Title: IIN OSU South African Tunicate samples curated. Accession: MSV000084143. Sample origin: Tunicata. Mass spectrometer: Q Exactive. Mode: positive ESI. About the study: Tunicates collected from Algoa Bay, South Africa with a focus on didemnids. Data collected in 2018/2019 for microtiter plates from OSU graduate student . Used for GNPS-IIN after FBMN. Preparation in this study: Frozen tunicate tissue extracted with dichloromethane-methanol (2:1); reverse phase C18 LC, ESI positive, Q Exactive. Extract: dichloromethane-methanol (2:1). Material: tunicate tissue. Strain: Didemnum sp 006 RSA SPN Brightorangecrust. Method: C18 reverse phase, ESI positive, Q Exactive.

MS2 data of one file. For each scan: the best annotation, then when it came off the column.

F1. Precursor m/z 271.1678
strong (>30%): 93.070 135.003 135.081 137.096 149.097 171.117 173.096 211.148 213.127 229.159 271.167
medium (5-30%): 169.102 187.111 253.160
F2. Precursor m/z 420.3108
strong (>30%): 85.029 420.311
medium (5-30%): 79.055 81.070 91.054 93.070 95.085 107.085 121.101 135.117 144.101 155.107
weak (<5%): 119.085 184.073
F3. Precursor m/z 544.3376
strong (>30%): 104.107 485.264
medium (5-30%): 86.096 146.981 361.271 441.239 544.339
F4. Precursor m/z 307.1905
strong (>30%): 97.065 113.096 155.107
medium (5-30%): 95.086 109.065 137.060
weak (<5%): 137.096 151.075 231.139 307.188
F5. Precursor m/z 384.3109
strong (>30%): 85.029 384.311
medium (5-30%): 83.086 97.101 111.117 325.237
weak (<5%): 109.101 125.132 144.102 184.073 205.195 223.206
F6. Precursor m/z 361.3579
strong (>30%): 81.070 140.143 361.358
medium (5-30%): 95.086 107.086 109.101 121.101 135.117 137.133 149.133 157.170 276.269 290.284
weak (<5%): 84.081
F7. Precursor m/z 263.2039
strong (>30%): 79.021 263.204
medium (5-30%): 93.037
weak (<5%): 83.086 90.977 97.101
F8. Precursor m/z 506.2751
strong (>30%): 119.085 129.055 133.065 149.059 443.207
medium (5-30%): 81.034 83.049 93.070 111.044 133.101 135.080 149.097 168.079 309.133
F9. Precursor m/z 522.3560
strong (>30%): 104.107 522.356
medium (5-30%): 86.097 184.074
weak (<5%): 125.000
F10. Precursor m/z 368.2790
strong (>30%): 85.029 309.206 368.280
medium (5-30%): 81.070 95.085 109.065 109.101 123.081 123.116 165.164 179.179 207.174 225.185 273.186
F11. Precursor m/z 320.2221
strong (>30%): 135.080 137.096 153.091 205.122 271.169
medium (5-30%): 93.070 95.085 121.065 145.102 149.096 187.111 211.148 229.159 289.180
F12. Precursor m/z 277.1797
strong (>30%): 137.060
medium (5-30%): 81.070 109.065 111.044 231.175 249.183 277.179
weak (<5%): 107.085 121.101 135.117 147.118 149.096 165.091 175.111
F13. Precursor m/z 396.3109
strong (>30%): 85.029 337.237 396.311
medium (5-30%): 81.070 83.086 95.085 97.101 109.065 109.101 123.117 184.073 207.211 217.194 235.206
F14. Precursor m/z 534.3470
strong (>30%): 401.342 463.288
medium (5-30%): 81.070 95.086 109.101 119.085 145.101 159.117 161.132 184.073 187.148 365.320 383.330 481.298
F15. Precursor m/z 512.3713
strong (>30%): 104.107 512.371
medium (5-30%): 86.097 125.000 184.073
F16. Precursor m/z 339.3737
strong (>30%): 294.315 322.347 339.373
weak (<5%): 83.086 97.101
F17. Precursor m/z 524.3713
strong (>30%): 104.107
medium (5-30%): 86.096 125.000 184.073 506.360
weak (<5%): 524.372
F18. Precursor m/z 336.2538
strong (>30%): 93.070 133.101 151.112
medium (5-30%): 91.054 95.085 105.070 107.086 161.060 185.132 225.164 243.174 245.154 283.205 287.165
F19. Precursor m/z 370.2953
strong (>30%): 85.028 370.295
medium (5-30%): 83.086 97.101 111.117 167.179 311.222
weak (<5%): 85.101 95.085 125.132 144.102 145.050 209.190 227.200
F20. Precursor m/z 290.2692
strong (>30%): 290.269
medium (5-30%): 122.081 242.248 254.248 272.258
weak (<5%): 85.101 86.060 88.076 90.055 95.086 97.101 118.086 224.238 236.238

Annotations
F1 (271.1678): Ion formula C18H23O2+; adduct and structure open. Eluted at 3.8 min.
Fragment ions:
93.070: C7H9+
135.081: C9H11O+
137.096: C9H13O+
149.097: C10H13O+
169.102: C13H13+
171.117: C13H15+
173.096: C12H13O+ (C6H10O lost)
187.111: C13H15O+ (C5H8O lost)
211.148: C16H19+ (C2H4O2 lost)
213.127: C15H17O+ (C3H6O lost)
229.159: C16H21O+ (C2H2O lost)
253.160: C18H21O+ (H2O lost)
271.167: C18H23O2+ precursor
F2 (420.3108): Ion formula C25H42NO4+; adduct and structure open. Eluted at 4.6 min.
Fragment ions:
79.055: C6H7+
81.070: C6H9+
85.029: C4H5O2+
91.054: C7H7+
93.070: C7H9+
95.085: C7H11+
107.085: C8H11+
119.085: C9H11+
121.101: C9H13+
135.117: C10H15+
144.101: C7H14NO2+
155.107: C9H15O2+
420.311: C25H42NO4+ precursor
F3 (544.3376): [M+Na]+ of LPC 18:1, C26H52NO7P; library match, given at the level the spectrum supports. Eluted at 4.3 min.
Fragment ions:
86.096: C5H12N+
104.107: C5H14NO+
146.981: C2H5NaO4P+
441.239: C21H39NaO6P+
485.264: C23H43NaO7P+ (C3H9N lost)
544.339: C26H52NNaO7P+ precursor
F4 (307.1905): Ion formula probably C18H27O4+. (p = 0.77). Eluted at 3.8 min.
Fragment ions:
95.086: C7H11+
97.065: C6H9O+
109.065: C7H9O+
113.096: C7H13O+
137.060: C8H9O2+
137.096: C9H13O+
151.075: C9H11O2+
155.107: C9H15O2+
307.188: C18H27O4+ precursor
F5 (384.3109): [M+H]+ of CAR 15:1, C22H41NO4 (rule-based lipid annotation). Eluted at 4.7 min.
Fragment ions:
83.086: C6H11+
85.029: C4H5O2+
97.101: C7H13+
111.117: C8H15+
205.195: C15H25+
223.206: C15H27O+
325.237: C19H33O4+ (C3H9N lost)
384.311: C22H42NO4+ precursor
F6 (361.3579): Likely formula C24H44N2 ([M+H]+, ion C24H45N2+). (p = 0.96). Eluted at 3.8 min.
Fragment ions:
81.070: C6H9+
84.081: C5H10N+
95.086: C7H11+
107.086: C8H11+
109.101: C8H13+
121.101: C9H13+
135.117: C10H15+
137.133: C10H17+
140.143: C9H18N+
149.133: C11H17+
157.170: C9H21N2+
276.269: C19H34N+ (C5H11N lost)
290.284: C20H36N+ (C4H9N lost)
361.358: C24H45N2+ precursor
F7 (263.2039): Ion formula C14H31O2S+; adduct and structure open. (p = 0.94). Eluted at 4.0 min.
Fragment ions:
79.021: C2H7OS+
93.037: C3H9OS+
263.204: C14H31O2S+ precursor
Structure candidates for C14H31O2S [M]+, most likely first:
CCCCCCCCCCC(O)C[S+](C)(C)=O (in silico), p=15%
C[S+](C)(=O)CCCCCCCCCCCCO (in silico), p=3%
something else, p=82%
F8 (506.2751): Ion formula C27H40NO8+; adduct and structure open. Eluted at 4.3 min.
Fragment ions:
81.034: C5H5O+
83.049: C5H7O+
93.070: C7H9+
111.044: C6H7O2+
119.085: C9H11+
129.055: C6H9O3+
133.065: C9H9O+
133.101: C10H13+
135.080: C9H11O+
149.059: C9H9O2+
149.097: C10H13O+
309.133: C16H21O6+
443.207: C25H31O7+ (C2H9NO lost)
F9 (522.3560): Ion formula C26H53NO7P+; adduct and structure open. Likely class: Glycerophospholipids. Eluted at 4.4 min.
Fragment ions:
86.097: C5H12N+
104.107: C5H14NO+
184.074: C5H15NO4P+
522.356: C26H53NO7P+ precursor
F10 (368.2790): Lipid: CAR 14:2 (C21H37NO4, [M+H]+). Eluted at 4.3 min.
Fragment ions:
81.070: C6H9+
85.029: C4H5O2+
95.085: C7H11+
109.065: C7H9O+
109.101: C8H13+
123.081: C8H11O+
123.116: C9H15+
165.164: C12H21+
179.179: C13H23+
207.174: C14H23O+
225.185: C14H25O2+
273.186: C18H25O2+ (C3H13NO2 lost)
309.206: C18H29O4+ (C3H9N lost)
368.280: C21H38NO4+ precursor
F11 (320.2221): Ion formula C19H30NO3+; adduct and structure open. Eluted at 3.8 min.
Fragment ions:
93.070: C7H9+
95.085: C7H11+
121.065: C8H9O+
135.080: C9H11O+
137.096: C9H13O+
145.102: C11H13+
149.096: C10H13O+
153.091: C9H13O2+
187.111: C13H15O+
205.122: C13H17O2+
211.148: C16H19+
229.159: C16H21O+ (C3H9NO2 lost)
271.169: C18H23O2+ (CH7NO lost)
289.180: C18H25O3+ (CH5N lost)
F12 (277.1797): Ion formula C17H25O3+; adduct and structure open. (p = 1.00). Eluted at 4.1 min.
Fragment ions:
81.070: C6H9+
107.085: C8H11+
109.065: C7H9O+
111.044: C6H7O2+
137.060: C8H9O2+
149.096: C10H13O+
231.175: C16H23O+ (CH2O2 lost)
277.179: C17H25O3+ precursor
F13 (396.3109): [M+H]+ of CAR 16:2, C23H41NO4 (rule-based lipid annotation). The chain is known only by its carbons and double bonds. Eluted at 4.7 min.
Fragment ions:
81.070: C6H9+
83.086: C6H11+
85.029: C4H5O2+
95.085: C7H11+
97.101: C7H13+
109.065: C7H9O+
109.101: C8H13+
123.117: C9H15+
207.211: C15H27+
217.194: C16H25+
235.206: C16H27O+
337.237: C20H33O4+ (C3H9N lost)
396.311: C23H42NO4+ precursor
F14 (534.3470): Likely formula C27H48O7S ([M+NH4]+, ion C27H52NO7S+). Likely class: Steroids and steroid derivatives. Eluted at 4.1 min.
Fragment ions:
81.070: C6H9+
95.086: C7H11+
109.101: C8H13+
119.085: C9H11+
145.101: C11H13+
159.117: C12H15+
161.132: C12H17+
187.148: C14H19+
463.288: C27H43O4S+ (H9NO3 lost)
481.298: C27H45O5S+ (2 H2O + NH3 lost)
Structure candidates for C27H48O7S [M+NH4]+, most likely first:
CC(CCCC(C)C1CCC2C3C(O)CC4CC(O)CCC4(C)C3CC(O)C12C)COS(=O)(=O)O (in silico), p=13%
something else, p=87%
F15 (512.3713): Ion formula C25H55NO7P+; adduct and structure open. (p = 0.99). Eluted at 4.8 min.
Fragment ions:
86.097: C5H12N+
104.107: C5H14NO+
125.000: C2H6O4P+
184.073: C5H15NO4P+
512.371: C25H55NO7P+ precursor
F16 (339.3737): Likely formula C22H46N2 ([M+H]+, ion C22H47N2+). Likely class: Organonitrogen compounds. Eluted at 4.0 min.
Fragment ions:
97.101: C7H13+
294.315: C20H40N+ (C2H7N lost)
322.347: C22H44N+ (NH3 lost)
339.373: C22H47N2+ precursor
Structure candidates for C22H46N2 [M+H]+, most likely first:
CCCCCCCCC=CCCCCCCCCCNCCCN (in silico), p=13%
something else, p=87%
F17 (524.3713): Ion formula C26H55NO7P+; adduct and structure open. Likely class: Glycerophospholipids. (p = 1.00). Eluted at 4.1 min.
Fragment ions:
86.096: C5H12N+
104.107: C5H14NO+
125.000: C2H6O4P+
184.073: C5H15NO4P+
506.360: C26H53NO6P+ (H2O lost)
524.372: C26H55NO7P+ precursor
F18 (336.2538): Likely formula C20H30O3 ([M+NH4]+, ion C20H34NO3+). Eluted at 4.6 min.
Fragment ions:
91.054: C7H7+
93.070: C7H9+
95.085: C7H11+
105.070: C8H9+
107.086: C8H11+
133.101: C10H13+
151.112: C10H15O+
161.060: C10H9O2+
225.164: C17H21+
243.174: C17H23O+ (C3H11NO2 lost)
283.205: C20H27O+ (2 H2O + NH3 lost)
F19 (370.2953): acylcarnitine; CAR 14:1; C21H39NO4; [M+H]+. Eluted at 4.4 min.
Fragment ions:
83.086: C6H11+
85.028: C4H5O2+
97.101: C7H13+
111.117: C8H15+
144.102: C7H14NO2+
167.179: C12H23+
209.190: C14H25O+
227.200: C14H27O2+
311.222: C18H31O4+ (C3H9N lost)
370.295: C21H40NO4+ precursor
F20 (290.2692): Likely formula C16H35NO3 ([M+H]+, ion C16H36NO3+). (p = 0.96). Eluted at 4.1 min.
Fragment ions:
86.060: C4H8NO+
88.076: C4H10NO+
95.086: C7H11+
118.086: C5H12NO2+
122.081: C4H12NO3+
224.238: C15H30N+ (CH6O3 lost)
236.238: C16H30N+ (3 H2O lost)
242.248: C15H32NO+ (CH4O2 lost)
254.248: C16H32NO+ (2 H2O lost)
272.258: C16H34NO2+ (H2O lost)
290.269: C16H36NO3+ precursor
